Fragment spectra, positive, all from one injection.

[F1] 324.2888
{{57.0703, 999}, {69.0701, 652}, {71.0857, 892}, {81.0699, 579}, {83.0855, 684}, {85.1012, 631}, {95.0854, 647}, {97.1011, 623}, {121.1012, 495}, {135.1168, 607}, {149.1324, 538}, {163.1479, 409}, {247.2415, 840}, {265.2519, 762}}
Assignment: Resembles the [M+H]+ spectrum of FA 18:1 amide (m/z 282.2791); the precursor differs by +C2H2O. Likely C20H37NO2, observed as [M+H]+. Suggests an acetyl group added. The formula is firmer than the structure. RT = 329 s

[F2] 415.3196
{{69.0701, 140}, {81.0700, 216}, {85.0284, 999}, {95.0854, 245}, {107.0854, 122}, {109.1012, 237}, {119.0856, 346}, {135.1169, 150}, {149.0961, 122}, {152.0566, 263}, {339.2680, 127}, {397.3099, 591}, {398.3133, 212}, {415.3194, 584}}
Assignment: The ion is C27H43O3+. Likely class: Steroids and steroid derivatives. Confidence 1.00. RT = 318 s

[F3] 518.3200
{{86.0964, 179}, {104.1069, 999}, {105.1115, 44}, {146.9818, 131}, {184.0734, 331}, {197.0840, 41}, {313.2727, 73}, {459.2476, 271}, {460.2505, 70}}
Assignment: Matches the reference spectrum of LPC 16:0: C24H50NO7P, ion [M+Na]+. The spectrum gives chain length, not branching or attachment site. RT = 323 s

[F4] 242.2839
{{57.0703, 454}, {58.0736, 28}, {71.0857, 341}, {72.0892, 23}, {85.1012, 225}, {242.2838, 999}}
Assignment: The ion is C16H36N+. Confidence 1.00. RT = 326 s

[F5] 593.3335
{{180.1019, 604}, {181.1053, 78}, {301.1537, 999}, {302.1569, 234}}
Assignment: The ion is C33H45N4O6+. Likely class: Tetrapyrroles and derivatives. Confidence 1.00. RT = 323 s

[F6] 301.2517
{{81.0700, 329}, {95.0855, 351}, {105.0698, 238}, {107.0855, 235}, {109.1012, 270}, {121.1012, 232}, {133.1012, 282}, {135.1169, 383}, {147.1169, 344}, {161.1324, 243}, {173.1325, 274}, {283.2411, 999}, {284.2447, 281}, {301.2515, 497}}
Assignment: The ion is C21H33O+. Confidence 1.00. RT = 325 s

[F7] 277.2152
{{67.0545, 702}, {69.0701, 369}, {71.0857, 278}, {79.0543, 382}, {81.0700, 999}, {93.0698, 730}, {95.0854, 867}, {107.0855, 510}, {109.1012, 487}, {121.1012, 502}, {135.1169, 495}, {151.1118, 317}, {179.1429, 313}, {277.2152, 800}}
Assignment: The ion is C18H29O2+. Confidence 1.00. RT = 320 s

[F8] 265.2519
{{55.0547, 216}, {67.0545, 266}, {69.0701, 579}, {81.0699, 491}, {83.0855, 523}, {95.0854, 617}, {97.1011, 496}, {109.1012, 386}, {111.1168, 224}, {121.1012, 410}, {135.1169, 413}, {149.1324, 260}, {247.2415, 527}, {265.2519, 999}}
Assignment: The ion is C18H33O+. Likely class: Fatty Acyls. Confidence 1.00. RT = 329 s

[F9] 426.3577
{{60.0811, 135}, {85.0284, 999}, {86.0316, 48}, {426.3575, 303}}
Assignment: The ion is C25H48NO4+. Confidence 1.00. RT = 318 s

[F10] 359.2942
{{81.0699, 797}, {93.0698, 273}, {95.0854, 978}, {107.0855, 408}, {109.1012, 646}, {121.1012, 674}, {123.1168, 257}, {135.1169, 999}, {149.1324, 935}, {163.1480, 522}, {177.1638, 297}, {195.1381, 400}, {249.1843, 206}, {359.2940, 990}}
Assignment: The ion is C24H39O2+. Likely class: Steroids and steroid derivatives. Confidence 1.00. RT = 326 s

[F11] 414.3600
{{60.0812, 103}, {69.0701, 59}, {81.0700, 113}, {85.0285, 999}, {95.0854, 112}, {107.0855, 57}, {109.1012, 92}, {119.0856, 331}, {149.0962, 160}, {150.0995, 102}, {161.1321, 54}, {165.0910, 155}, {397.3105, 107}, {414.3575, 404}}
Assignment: CAR 17:0, C24H47NO4, [M+H]+; acylcarnitine by its class-specific fragments. RT = 321 s

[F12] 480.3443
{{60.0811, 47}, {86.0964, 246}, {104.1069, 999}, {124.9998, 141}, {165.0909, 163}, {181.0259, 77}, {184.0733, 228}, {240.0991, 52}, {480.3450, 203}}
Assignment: C24H51NO6P+; most likely C24H50NO6P as [M+H]+. No structure assigned. Confidence 0.98. RT = 318 s

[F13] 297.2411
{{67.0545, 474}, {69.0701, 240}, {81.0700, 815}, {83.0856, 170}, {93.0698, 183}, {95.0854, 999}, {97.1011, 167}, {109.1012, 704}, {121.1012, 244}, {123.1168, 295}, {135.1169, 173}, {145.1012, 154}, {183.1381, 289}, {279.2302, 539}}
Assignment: The ion is C18H33O3+. Confidence 1.00. RT = 324 s

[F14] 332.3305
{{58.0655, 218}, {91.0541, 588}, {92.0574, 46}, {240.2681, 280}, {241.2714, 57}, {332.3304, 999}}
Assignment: Benzyl-dimethyl-tetradecylammonium, CCCCCCCCCCCCCC[N+](C)(C)Cc1ccccc1 or a close isomer (C23H42N, [M]+). Confidence 0.97. RT = 318 s.
Candidates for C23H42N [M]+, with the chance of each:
Benzyl-dimethyl-tetradecylammonium, CCCCCCCCCCCCCC[N+](C)(C)Cc1ccccc1, p=97%
other, p=3%

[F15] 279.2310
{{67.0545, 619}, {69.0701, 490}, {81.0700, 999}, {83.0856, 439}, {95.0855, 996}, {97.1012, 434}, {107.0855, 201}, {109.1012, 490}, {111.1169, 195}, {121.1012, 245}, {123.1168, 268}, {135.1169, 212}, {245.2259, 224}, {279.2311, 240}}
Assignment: The ion is C18H31O2+. Likely class: Fatty Acyls. Confidence 1.00. RT = 319 s

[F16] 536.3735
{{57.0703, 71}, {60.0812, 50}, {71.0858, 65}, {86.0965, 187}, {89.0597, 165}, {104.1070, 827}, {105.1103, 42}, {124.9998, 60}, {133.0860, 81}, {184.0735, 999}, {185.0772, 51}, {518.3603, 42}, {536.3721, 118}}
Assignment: lysophosphatidylcholine; LPC 19:1; C27H54NO7P; [M+H]+. RT = 325 s

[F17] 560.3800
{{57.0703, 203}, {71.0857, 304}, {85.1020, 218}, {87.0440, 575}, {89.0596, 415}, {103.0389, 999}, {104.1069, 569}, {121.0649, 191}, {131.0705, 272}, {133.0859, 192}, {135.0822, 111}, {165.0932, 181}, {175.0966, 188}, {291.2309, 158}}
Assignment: The ion is C29H54NO9+. Confidence 0.99. RT = 328 s

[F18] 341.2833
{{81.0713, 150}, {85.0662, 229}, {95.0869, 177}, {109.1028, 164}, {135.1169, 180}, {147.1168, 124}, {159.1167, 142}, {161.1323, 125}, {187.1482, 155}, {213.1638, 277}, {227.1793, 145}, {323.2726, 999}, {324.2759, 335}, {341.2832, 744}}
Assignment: The ion is C24H37O+. Confidence 1.00. RT = 326 s.
Candidates, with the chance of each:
CC(CCC=O)C1CCC2C3CCC4CC(O)CCC4(C)C3=CCC12C as [M+H-H2O]+, p=4%
CC(=O)CCCC1CCC2C3CC=C4CC(O)CCC4(C)C3CCC12C as [M+H-H2O]+, p=3%
Lithocholic acid, CC(CCC(=O)O)C1CCC2C3CCC4CC(O)CCC4(C)C3CCC12C as [M+H-2H2O]+, p=3%
other, p=90%

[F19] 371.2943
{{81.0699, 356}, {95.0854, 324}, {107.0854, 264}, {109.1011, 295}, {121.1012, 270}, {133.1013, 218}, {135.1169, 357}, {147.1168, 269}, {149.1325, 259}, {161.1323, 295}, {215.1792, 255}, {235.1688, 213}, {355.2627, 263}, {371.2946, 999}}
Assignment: The ion is C25H39O2+. Likely class: Steroids and steroid derivatives. Confidence 1.00. RT = 327 s

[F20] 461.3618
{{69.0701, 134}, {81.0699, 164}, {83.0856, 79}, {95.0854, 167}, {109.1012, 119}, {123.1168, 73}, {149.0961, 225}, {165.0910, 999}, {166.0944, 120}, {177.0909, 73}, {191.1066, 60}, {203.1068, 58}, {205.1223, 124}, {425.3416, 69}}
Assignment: The ion is C29H49O4+. Confidence 1.00. RT = 318 s

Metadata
Sample origin: Mus musculus
Acquired on: Q Exactive
Health: obstructive sleep apnea model
Time: age 13.5 weeks
Medium: high-fat diet
Treatment: intermittent hypoxia and hypercapnia
Genotype: Ldlr knockout
Method: RPLC positive mode Q Exactive
Material: feces
Project: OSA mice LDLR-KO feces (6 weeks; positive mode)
